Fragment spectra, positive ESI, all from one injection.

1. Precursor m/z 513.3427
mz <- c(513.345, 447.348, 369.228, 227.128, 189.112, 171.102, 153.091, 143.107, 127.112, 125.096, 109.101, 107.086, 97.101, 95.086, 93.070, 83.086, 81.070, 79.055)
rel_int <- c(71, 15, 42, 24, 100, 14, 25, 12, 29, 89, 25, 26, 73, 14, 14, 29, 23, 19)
ann <- c("C28H49O8+ (precursor)", NA, "C20H33O6+", "C12H19O4+", "C9H17O4+", "C9H15O3+", "C9H13O2+", "C8H15O2+", "C8H15O+", "C8H13O+", "C8H13+", "C8H11+", "C7H13+", "C7H11+", "C7H9+", "C6H11+", "C6H9+", "C6H7+")
Assignment: Ion formula C28H49O8+; adduct and structure open. This ion alone may not settle the call. RT = 756 s

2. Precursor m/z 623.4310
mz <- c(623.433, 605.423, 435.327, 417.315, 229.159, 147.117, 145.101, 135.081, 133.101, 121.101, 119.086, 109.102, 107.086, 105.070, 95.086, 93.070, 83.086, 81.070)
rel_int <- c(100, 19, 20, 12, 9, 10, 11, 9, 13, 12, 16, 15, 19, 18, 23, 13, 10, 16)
ann <- c("C39H59O6+ (precursor)", "C39H57O5+ loss of H2O", "C30H43O2+", "C30H41O+", "C16H21O+", "C11H15+", "C11H13+", "C9H11O+", "C10H13+", "C9H13+", "C9H11+", "C8H13+", "C8H11+", "C8H9+", "C7H11+", "C7H9+", "C6H11+", "C6H9+")
Assignment: Ion formula C39H59O6+; adduct and structure open. RT = 797 s

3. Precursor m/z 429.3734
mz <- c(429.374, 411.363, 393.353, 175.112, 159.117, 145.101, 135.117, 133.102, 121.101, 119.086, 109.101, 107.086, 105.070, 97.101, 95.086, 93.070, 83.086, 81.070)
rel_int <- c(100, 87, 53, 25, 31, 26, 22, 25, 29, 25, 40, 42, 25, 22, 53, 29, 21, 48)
ann <- c("C29H49O2+ (precursor)", "C29H47O+ loss of H2O", "C29H45+ loss of 2 H2O", "C12H15O+", "C12H15+", "C11H13+", "C10H15+", "C10H13+", "C9H13+", "C9H11+", "C8H13+", "C8H11+", "C8H9+", "C7H13+", "C7H11+", "C7H9+", "C6H11+", "C6H9+")
Assignment: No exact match. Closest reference: cholestan-6-oxo-3,5-diol (LMST01010126), CC(C)CCCC(C)C1CCC2C3CC(=O)C4(O)CC(O)CCC4(C)C3CCC12C ([M+H-H2O]+ 401.3414), shifted by +28.0313 (+C2H4). That gives C29H49O2+. Treat the relationship as a lead only. RT = 758 s

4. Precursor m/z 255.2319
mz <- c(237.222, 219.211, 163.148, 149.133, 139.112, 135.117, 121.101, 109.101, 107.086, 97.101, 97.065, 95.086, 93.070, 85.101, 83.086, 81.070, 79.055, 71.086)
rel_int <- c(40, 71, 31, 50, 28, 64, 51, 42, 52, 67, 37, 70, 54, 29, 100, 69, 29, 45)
ann <- c("C16H29O+ loss of H2O", "C16H27+ loss of 2 H2O", NA, NA, "C9H15O+", "C10H15+", "C9H13+", "C8H13+", "C8H11+", "C7H13+", "C6H9O+", "C7H11+", "C7H9+", "C6H13+", "C6H11+", "C6H9+", "C6H7+", "C5H11+")
Assignment: Ion formula C16H31O2+; adduct and structure open. Class: Fatty Acyls. RT = 733 s

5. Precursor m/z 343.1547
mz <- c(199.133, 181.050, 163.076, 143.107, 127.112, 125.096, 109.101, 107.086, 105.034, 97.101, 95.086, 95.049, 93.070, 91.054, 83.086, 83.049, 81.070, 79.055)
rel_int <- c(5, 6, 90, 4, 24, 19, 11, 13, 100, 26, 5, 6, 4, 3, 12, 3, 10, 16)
ann <- c(NA, "C9H9O4+", "C10H11O2+", "C8H15O2+", "C8H15O+", "C8H13O+", "C8H13+", "C8H11+", "C7H5O+", "C7H13+", "C7H11+", "C6H7O+", NA, NA, "C6H11+", NA, "C6H9+", "C6H7+")
Assignment: Ion formula C20H23O5+; adduct and structure open. Class: Benzene and substituted derivatives. RT = 752 s.
Chance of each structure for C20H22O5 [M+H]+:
Di(propylene glycol) dibenzoate, CC(COCC(C)OC(=O)c1ccccc1)OC(=O)c1ccccc1 0.30
2-(2-benzoyloxypropoxy)propyl benzoate, CC(COC(=O)c1ccccc1)OCC(C)OC(=O)c1ccccc1 0.22
3-(3-benzoyloxypropoxy)propyl benzoate, O=C(OCCCOCCCOC(=O)c1ccccc1)c1ccccc1 0.12
2-(1-benzoyloxypropan-2-yloxy)propyl benzoate, CC(COC(=O)c1ccccc1)OC(C)COC(=O)c1ccccc1 0.06
something else 0.30

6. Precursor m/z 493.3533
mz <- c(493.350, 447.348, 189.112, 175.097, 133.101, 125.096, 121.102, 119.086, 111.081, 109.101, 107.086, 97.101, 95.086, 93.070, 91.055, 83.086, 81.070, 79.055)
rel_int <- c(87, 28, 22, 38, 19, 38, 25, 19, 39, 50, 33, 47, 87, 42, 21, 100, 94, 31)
ann <- c("C29H49O6+ (precursor)", "C28H47O4+ loss of CH2O2", "C9H17O4+", "C8H15O4+", "C10H13+", "C8H13O+", "C9H13+", "C9H11+", "C7H11O+", "C8H13+", "C8H11+", "C7H13+", "C7H11+", "C7H9+", "C7H7+", "C6H11+", "C6H9+", "C6H7+")
Assignment: Best ion formula, uncertain: C29H49O6+. This ion alone may not settle the call. RT = 765 s

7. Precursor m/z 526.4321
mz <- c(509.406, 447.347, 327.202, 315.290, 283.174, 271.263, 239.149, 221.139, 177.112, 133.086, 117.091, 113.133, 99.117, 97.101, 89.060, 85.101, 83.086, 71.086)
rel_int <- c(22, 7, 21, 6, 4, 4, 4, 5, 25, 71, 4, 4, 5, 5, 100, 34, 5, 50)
ann <- c("C27H57O8+ loss of NH3", NA, "C14H31O8+", NA, NA, NA, NA, NA, NA, NA, "C6H13O2+", "C8H17+", "C7H15+", "C7H13+", NA, "C6H13+", "C6H11+", "C5H11+")
Assignment: Likely formula C27H56O8 ([M+NH4]+, ion C27H60NO8+). Class: Organooxygen compounds. RT = 786 s.
Chance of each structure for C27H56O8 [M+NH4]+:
CCCCCCCCCCCCCOCCOCCOCCOCCOCCOCCOCCO 0.19
CCCCCCCCCCCC(C)OCCOCCOCCOCCOCCOCCOCCO (in silico) 0.10
something else 0.71

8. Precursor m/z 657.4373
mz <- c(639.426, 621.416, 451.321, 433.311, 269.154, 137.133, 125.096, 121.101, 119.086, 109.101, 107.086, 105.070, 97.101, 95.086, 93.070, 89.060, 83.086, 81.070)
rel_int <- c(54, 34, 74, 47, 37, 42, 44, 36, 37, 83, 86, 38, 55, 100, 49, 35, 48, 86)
ann <- c("C39H59O7+ loss of H2O", "C39H57O6+ loss of 2 H2O", "C30H43O3+", "C30H41O2+", "C18H21O2+", "C10H17+", "C8H13O+", "C9H13+", "C9H11+", "C8H13+", "C8H11+", "C8H9+", "C7H13+", "C7H11+", "C7H9+", NA, "C6H11+", "C6H9+")
Assignment: Level 4: C39H60O8 | [M+H]+. RT = 773 s

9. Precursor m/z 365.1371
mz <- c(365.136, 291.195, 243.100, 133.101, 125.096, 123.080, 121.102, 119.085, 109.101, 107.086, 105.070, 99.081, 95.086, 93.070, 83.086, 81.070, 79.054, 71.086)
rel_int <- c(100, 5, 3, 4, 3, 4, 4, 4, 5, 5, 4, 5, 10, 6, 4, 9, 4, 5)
ann <- c("C17H26KO6+ (precursor)", NA, "C10H20KO4+", "C10H13+", "C8H13O+", "C8H11O+", "C9H13+", "C9H11+", "C8H13+", "C8H11+", "C8H9+", "C6H11O+", "C7H11+", "C7H9+", "C6H11+", "C6H9+", "C6H7+", "C5H11+")
Assignment: Formula only (level 4): C17H26O6, [M+K]+. RT = 771 s

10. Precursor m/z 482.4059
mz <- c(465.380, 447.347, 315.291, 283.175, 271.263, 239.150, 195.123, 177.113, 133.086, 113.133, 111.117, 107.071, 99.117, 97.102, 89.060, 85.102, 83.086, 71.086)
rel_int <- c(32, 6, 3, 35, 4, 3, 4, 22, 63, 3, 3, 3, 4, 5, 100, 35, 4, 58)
ann <- c("C25H53O7+ loss of NH3", NA, NA, "C12H27O7+", NA, NA, NA, NA, NA, NA, NA, NA, "C7H15+", "C7H13+", NA, "C6H13+", "C6H11+", "C5H11+")
Assignment: Likely formula C25H52O7 ([M+NH4]+, ion C25H56NO7+). Class: Organooxygen compounds. RT = 788 s.
Chance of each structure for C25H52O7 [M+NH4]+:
CCCCCCCCCCCCCOCCOCCOCCOCCOCCOCCO 0.30
CC(C)CCCCCCCCCCOCCOCCOCCOCCOCCOCCO 0.11
something else 0.59

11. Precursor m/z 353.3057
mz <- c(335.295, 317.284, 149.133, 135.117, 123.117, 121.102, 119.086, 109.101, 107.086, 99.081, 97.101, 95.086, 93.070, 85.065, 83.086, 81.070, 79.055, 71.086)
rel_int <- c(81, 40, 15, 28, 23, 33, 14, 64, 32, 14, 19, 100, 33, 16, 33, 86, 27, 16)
ann <- c("C22H39O2+ loss of H2O", "C22H37O+ loss of 2 H2O", "C11H17+", "C10H15+", "C9H15+", "C9H13+", "C9H11+", "C8H13+", "C8H11+", "C6H11O+", "C7H13+", "C7H11+", "C7H9+", "C5H9O+", "C6H11+", "C6H9+", "C6H7+", NA)
Assignment: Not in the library, but it fragments like FA 20:2 offset by +44.0262 = +C2H4O. Ion C22H41O3+, neutral C22H40O3. The link is tentative. RT = 777 s

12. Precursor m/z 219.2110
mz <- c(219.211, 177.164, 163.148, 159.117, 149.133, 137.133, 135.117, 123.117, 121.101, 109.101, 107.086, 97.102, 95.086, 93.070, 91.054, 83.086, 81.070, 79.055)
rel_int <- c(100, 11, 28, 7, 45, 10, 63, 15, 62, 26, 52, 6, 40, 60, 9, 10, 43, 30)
ann <- c("C16H27+ (precursor)", "C13H21+ loss of C3H6", "C12H19+ loss of C4H8", NA, "C11H17+ loss of C5H10", "C10H17+ loss of C6H10", "C10H15+ loss of C6H12", "C9H15+ loss of C7H12", "C9H13+ loss of C7H14", "C8H13+", "C8H11+", "C7H13+", "C7H11+", "C7H9+", "C7H7+", "C6H11+", "C6H9+", "C6H7+")
Assignment: Ion formula C16H27+; adduct and structure open. RT = 732 s

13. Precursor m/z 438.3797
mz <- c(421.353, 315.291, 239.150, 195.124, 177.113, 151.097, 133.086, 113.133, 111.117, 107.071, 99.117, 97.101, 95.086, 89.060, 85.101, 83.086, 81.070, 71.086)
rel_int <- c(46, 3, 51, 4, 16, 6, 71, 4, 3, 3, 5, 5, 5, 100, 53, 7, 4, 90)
ann <- c("C23H49O6+ loss of NH3", NA, "C10H23O6+", NA, NA, "C6H15O4+", NA, NA, NA, NA, "C7H15+", "C7H13+", "C7H11+", NA, "C6H13+", "C6H11+", NA, "C5H11+")
Assignment: Likely formula C23H48O6 ([M+NH4]+, ion C23H52NO6+). Class: Organooxygen compounds. RT = 790 s.
Chance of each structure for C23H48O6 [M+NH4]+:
2-[2-[2-[2-(2-tridecoxyethoxy)ethoxy]ethoxy]ethoxy]ethanol, CCCCCCCCCCCCCOCCOCCOCCOCCOCCO 0.30
something else 0.70

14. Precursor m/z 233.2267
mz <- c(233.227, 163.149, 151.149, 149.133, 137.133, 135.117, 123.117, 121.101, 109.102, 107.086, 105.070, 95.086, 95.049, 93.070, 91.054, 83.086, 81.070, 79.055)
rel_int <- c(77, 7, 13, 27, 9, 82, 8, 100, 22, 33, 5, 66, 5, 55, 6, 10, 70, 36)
ann <- c("C17H29+ (precursor)", "C12H19+ loss of C5H10", "C11H19+ loss of C6H10", "C11H17+ loss of C6H12", "C10H17+ loss of C7H12", "C10H15+ loss of C7H14", "C9H15+", "C9H13+", "C8H13+", "C8H11+", "C8H9+", "C7H11+", NA, "C7H9+", "C7H7+", "C6H11+", "C6H9+", "C6H7+")
Assignment: Ion formula C17H29+; adduct and structure open. RT = 785 s

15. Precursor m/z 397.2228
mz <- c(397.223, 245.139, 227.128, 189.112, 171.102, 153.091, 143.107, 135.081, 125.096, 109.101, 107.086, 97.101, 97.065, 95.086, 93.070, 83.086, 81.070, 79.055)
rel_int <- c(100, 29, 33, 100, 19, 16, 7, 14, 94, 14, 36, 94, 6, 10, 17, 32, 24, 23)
ann <- c("C21H33O7+ (precursor)", "C12H21O5+", "C12H19O4+", "C9H17O4+", "C9H15O3+", "C9H13O2+", "C8H15O2+", "C9H11O+", "C8H13O+", "C8H13+", "C8H11+", "C7H13+", "C6H9O+", "C7H11+", "C7H9+", "C6H11+", "C6H9+", "C6H7+")
Assignment: Best ion formula, uncertain: C21H33O7+. This ion alone may not settle the call. RT = 757 s

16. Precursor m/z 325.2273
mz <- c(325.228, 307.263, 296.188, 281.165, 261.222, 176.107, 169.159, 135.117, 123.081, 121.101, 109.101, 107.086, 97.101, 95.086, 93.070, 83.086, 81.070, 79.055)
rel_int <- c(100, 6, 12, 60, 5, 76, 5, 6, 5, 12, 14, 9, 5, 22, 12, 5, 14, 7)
ann <- c("C21H29N2O+ (precursor)", NA, "C19H24N2O+•", "C18H21N2O+ loss of C3H8", NA, "C11H14NO+", "C11H21O+", "C10H15+", "C8H11O+", "C9H13+", "C8H13+", "C8H11+", "C7H13+", "C7H11+", "C7H9+", "C6H11+", "C6H9+", "C6H7+")
Assignment: Ion formula C21H29N2O+; adduct and structure open. Class: Benzene and substituted derivatives. RT = 760 s

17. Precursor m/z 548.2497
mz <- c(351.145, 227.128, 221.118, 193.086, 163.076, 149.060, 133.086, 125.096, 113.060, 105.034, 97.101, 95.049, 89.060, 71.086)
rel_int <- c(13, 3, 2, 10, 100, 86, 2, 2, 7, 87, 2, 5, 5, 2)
ann <- c("C18H23O7+", NA, NA, "C11H13O3+", "C10H11O2+", "C9H9O2+", NA, NA, "C6H9O2+", "C7H5O+", NA, "C6H7O+", "C4H9O2+", NA)
Assignment: Likely formula C28H34O10 ([M+NH4]+, ion C28H38NO10+). Class: Benzene and substituted derivatives. RT = 732 s

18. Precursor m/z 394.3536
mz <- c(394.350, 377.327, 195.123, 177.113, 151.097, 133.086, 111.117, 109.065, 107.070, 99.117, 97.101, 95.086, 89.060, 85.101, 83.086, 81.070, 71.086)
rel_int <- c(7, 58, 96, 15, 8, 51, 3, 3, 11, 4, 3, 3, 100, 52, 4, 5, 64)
ann <- c("C21H48NO5+ (precursor)", "C21H45O5+ loss of NH3", "C8H19O5+", NA, "C6H15O4+", NA, NA, NA, "C4H11O3+", NA, NA, NA, NA, "C6H13+", NA, "C6H9+", "C5H11+")
Assignment: Likely formula C21H44O5 ([M+NH4]+, ion C21H48NO5+). Class: Organooxygen compounds. RT = 796 s.
Chance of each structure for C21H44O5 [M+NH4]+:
2-[2-[2-(2-tridecoxyethoxy)ethoxy]ethoxy]ethanol, CCCCCCCCCCCCCOCCOCCOCCOCCO 0.30
2-[2-[2-[2-(11-methyldodecoxy)ethoxy]ethoxy]ethoxy]ethanol, CC(C)CCCCCCCCCCOCCOCCOCCOCCO 0.05
something else 0.65

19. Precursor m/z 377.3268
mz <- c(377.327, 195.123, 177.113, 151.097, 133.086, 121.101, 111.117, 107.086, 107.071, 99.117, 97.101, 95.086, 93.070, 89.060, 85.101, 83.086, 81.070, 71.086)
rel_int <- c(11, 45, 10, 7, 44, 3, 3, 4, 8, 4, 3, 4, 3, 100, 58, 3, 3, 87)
ann <- c("C21H45O5+ (precursor)", "C8H19O5+", NA, "C6H15O4+", NA, NA, NA, "C8H11+", "C4H11O3+", NA, NA, NA, NA, NA, "C6H13+", NA, NA, "C5H11+")
Assignment: Ion formula C21H45O5+; adduct and structure open. Class: Organooxygen compounds. RT = 793 s

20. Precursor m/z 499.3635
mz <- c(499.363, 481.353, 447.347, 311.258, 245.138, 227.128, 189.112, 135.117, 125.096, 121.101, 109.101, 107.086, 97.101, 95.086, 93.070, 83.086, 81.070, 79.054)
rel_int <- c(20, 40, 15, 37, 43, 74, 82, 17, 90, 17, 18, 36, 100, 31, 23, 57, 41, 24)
ann <- c("C28H51O7+ (precursor)", "C28H49O6+ loss of H2O", NA, "C19H35O3+", "C12H21O5+", "C12H19O4+", "C9H17O4+", "C10H15+", "C8H13O+", "C9H13+", "C8H13+", "C8H11+", "C7H13+", "C7H11+", "C7H9+", "C6H11+", "C6H9+", "C6H7+")
Assignment: Likely formula C28H50O7 ([M+H]+, ion C28H51O7+). RT = 755 s

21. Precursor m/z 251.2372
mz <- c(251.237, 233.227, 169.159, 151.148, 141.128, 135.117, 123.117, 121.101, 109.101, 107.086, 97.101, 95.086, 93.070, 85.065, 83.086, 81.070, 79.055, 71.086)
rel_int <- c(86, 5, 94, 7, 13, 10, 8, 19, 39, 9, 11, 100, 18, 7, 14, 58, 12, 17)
ann <- c("C17H31O+ (precursor)", "C17H29+ loss of H2O", "C11H21O+ loss of C6H10", "C11H19+", "C9H17O+", "C10H15+", "C9H15+", "C9H13+", "C8H13+", "C8H11+", "C7H13+", "C7H11+", "C7H9+", "C5H9O+", "C6H11+", "C6H9+", "C6H7+", "C5H11+")
Assignment: Ion formula C17H31O+; adduct and structure open. Class: Organooxygen compounds. RT = 776 s

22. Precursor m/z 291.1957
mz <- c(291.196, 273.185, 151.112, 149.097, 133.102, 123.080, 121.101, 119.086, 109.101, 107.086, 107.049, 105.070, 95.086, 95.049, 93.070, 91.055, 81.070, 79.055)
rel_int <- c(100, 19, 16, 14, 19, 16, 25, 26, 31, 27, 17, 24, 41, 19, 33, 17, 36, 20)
ann <- c("C18H27O3+ (precursor)", "C18H25O2+ loss of H2O", "C10H15O+", "C10H13O+", "C10H13+", "C8H11O+", "C9H13+", "C9H11+", "C8H13+", "C8H11+", "C7H7O+", "C8H9+", "C7H11+", "C6H7O+", "C7H9+", "C7H7+", "C6H9+", "C6H7+")
Assignment: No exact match. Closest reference: FA 18:3;O2 ([M+H-H2O]+ 293.2111), shifted by -2.0157 (-H2). Ion formula C18H27O3+. The formula is firmer than the structure. RT = 764 s

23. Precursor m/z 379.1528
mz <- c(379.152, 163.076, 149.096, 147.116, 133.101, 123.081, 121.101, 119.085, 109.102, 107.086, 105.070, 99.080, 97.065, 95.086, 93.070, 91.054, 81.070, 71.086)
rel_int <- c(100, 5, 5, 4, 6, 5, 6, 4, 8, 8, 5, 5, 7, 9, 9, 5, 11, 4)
ann <- c("C18H28KO6+ (precursor)", "C10H11O2+", "C10H13O+", "C11H15+", "C10H13+", "C8H11O+", "C9H13+", "C9H11+", "C8H13+", "C8H11+", "C8H9+", "C6H11O+", "C6H9O+", "C7H11+", "C7H9+", "C7H7+", "C6H9+", "C5H11+")
Assignment: Level 4: C18H28O6 | [M+K]+. RT = 768 s

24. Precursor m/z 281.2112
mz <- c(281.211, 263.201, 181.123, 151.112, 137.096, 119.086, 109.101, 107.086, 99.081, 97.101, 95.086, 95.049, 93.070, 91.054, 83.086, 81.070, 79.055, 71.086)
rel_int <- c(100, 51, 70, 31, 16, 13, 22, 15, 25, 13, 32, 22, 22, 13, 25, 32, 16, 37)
ann <- c("C17H29O3+ (precursor)", "C17H27O2+ loss of H2O", NA, "C10H15O+", "C9H13O+", "C9H11+", "C8H13+", "C8H11+", "C6H11O+", "C7H13+", "C7H11+", "C6H7O+", "C7H9+", "C7H7+", "C6H11+", "C6H9+", "C6H7+", "C5H11+")
Assignment: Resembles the [M+H-H2O]+ spectrum of FA 18:3;O2 (m/z 293.2111); the precursor differs by -C. Ion formula C17H29O3+. The scaffold is a hypothesis. RT = 763 s

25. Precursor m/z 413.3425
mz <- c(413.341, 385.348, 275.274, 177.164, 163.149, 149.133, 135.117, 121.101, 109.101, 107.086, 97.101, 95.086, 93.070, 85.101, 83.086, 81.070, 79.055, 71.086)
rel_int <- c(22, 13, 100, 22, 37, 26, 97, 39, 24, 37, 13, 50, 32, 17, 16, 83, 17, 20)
ann <- c("C28H45O2+ (precursor)", "C27H45O+ loss of CO", "C20H35+", "C13H21+", "C12H19+", "C11H17+", "C10H15+", "C9H13+", "C8H13+", "C8H11+", "C7H13+", "C7H11+", "C7H9+", "C6H13+", "C6H11+", "C6H9+", "C6H7+", "C5H11+")
Assignment: Ion formula C28H45O2+; adduct and structure open. RT = 775 s

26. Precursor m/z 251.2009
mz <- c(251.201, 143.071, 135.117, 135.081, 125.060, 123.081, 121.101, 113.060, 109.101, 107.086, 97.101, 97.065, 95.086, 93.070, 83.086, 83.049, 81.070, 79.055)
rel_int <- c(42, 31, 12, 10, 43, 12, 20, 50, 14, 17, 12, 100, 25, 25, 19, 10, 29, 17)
ann <- c("C16H27O2+ (precursor)", NA, "C10H15+", "C9H11O+", "C7H9O2+", "C8H11O+", "C9H13+", "C6H9O2+", "C8H13+", "C8H11+", "C7H13+", "C6H9O+", "C7H11+", "C7H9+", "C6H11+", "C5H7O+", "C6H9+", "C6H7+")
Assignment: Ion formula C16H27O2+; adduct and structure open. RT = 765 s

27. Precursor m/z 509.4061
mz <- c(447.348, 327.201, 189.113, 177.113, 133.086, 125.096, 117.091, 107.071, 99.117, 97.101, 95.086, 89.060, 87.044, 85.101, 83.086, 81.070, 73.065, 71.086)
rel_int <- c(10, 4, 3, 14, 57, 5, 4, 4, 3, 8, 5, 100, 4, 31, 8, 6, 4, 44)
ann <- c(NA, NA, NA, NA, NA, "C8H13O+", NA, "C4H11O3+", NA, "C7H13+", "C7H11+", NA, "C4H7O2+", "C6H13+", "C6H11+", "C6H9+", NA, "C5H11+")
Assignment: Likely formula C27H56O8 ([M+H]+, ion C27H57O8+). Class: Organooxygen compounds. RT = 797 s.
Chance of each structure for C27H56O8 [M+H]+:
CCCCCCCCCCCCCOCCOCCOCCOCCOCCOCCOCCO 0.30
CC(C)CCCCCCCCCCOCCOCCOCCOCCOCCOCCOCCO 0.10
something else 0.60

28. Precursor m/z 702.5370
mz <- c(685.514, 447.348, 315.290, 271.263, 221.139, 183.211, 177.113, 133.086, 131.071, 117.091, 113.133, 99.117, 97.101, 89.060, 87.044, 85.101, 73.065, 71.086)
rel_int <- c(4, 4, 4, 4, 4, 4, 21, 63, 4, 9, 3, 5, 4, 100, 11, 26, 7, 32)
ann <- c(NA, NA, NA, NA, NA, "C13H27+", "C8H17O4+", "C6H13O3+", NA, "C6H13O2+", NA, "C7H15+", "C7H13+", "C4H9O2+", "C4H7O2+", "C6H13+", "C4H9O+", "C5H11+")
Assignment: Likely formula C35H72O12 ([M+NH4]+, ion C35H76NO12+). Class: Organooxygen compounds. RT = 798 s.
Chance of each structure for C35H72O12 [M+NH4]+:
CCCCCCCCCCCCCOCCOCCOCCOCCOCCOCCOCCOCCOCCOCCOCCO 0.30
CC(C)CCCCCCCCCCOCCOCCOCCOCCOCCOCCOCCOCCOCCOCCOCCO 0.08
something else 0.62

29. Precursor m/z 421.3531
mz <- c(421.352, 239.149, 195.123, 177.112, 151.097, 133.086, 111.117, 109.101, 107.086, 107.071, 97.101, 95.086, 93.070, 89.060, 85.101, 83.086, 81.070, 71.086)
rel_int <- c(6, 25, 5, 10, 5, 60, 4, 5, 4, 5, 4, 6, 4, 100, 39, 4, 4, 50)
ann <- c("C23H49O6+ (precursor)", "C10H23O6+", "C8H19O5+", NA, "C6H15O4+", NA, "C8H15+", NA, NA, NA, "C7H13+", NA, NA, NA, "C6H13+", "C6H11+", NA, "C5H11+")
Assignment: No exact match. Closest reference: Laureth-5, CCCCCCCCCCCCOCCOCCOCCOCCOCCO ([M+H]+ 407.3367), shifted by +14.0157 (+CH2). That gives C23H48O6 ([M+H]+). Suggests one more CH2 (methylated form or homolog). The formula is firmer than the structure. RT = 795 s

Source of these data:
Sample origin: Solanum lycopersicum
MS platform: Q Exactive
Method: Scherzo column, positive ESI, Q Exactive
Extract: methanol-water (1:1)
Material: Mesocarp
Study: Tomato Endophyte Positive Mode
Tags: Tomato, Endophyte
Accession: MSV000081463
